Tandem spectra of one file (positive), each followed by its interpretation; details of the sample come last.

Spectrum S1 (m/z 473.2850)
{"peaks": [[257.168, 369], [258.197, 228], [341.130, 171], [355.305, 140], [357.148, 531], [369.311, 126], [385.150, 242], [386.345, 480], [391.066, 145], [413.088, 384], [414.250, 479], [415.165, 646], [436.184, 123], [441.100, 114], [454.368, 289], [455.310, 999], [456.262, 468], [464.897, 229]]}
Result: Unknown. RT = 146 s

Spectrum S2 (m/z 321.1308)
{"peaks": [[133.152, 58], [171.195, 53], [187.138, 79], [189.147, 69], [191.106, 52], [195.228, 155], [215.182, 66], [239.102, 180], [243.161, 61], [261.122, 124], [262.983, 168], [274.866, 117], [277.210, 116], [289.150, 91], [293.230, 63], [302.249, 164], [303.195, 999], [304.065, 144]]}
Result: No confident match or formula. RT = 170 s

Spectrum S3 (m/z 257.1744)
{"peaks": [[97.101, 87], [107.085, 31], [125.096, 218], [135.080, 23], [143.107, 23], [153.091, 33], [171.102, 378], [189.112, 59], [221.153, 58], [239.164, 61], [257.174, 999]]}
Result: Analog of Azelaic acid (O=C(O)CCCCCCCC(=O)O); mass difference +68.0626, +C5H8. Ion C14H25O4+, neutral C14H24O4. The scaffold is a hypothesis. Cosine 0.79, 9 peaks. RT = 141 s.
Peaks:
  97.101: C7H13+
  107.085: C8H11+
  125.096: C8H13O+
  135.080: C9H11O+
  143.107: C8H15O2+
  153.091: C9H13O2+
  171.102: C9H15O3+
  221.153: C14H21O2+
  239.164: C14H23O3+
  257.174: C14H25O4+ (precursor)

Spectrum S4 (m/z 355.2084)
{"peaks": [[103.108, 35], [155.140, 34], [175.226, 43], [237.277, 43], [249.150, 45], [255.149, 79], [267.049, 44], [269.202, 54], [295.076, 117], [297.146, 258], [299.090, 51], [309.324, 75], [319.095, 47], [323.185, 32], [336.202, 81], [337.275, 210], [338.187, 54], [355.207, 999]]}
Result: No annotation. RT = 197 s

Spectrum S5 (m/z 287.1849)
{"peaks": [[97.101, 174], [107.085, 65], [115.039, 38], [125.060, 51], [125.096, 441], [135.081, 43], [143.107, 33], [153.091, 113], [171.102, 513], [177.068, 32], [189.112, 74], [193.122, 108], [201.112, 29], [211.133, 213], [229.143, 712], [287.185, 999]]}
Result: Level 4: C15H26O5 | [M+H]+. RT = 180 s.
Peaks:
  97.101: C7H13+
  107.085: C8H11+
  115.039: C5H7O3+
  125.060: C7H9O2+
  125.096: C8H13O+
  135.081: C9H11O+
  143.107: C8H15O2+
  153.091: C9H13O2+
  171.102: C9H15O3+
  189.112: C9H17O4+
  193.122: C12H17O2+
  201.112: C10H17O4+
  211.133: C12H19O3+
  229.143: C12H21O4+
  287.185: C15H27O5+ (precursor)

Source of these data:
Organism or sample type: Homo sapiens
Study design: Plasma lipidomics of two patient cohorts sampled before and one hour after an intervention: exercise treadmill testing or a planned myocardial infarction. Each patient serves as their own control.
Method: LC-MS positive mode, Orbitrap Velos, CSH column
Extract: modified Folch chloroform/methanol
Material: plasma
Project: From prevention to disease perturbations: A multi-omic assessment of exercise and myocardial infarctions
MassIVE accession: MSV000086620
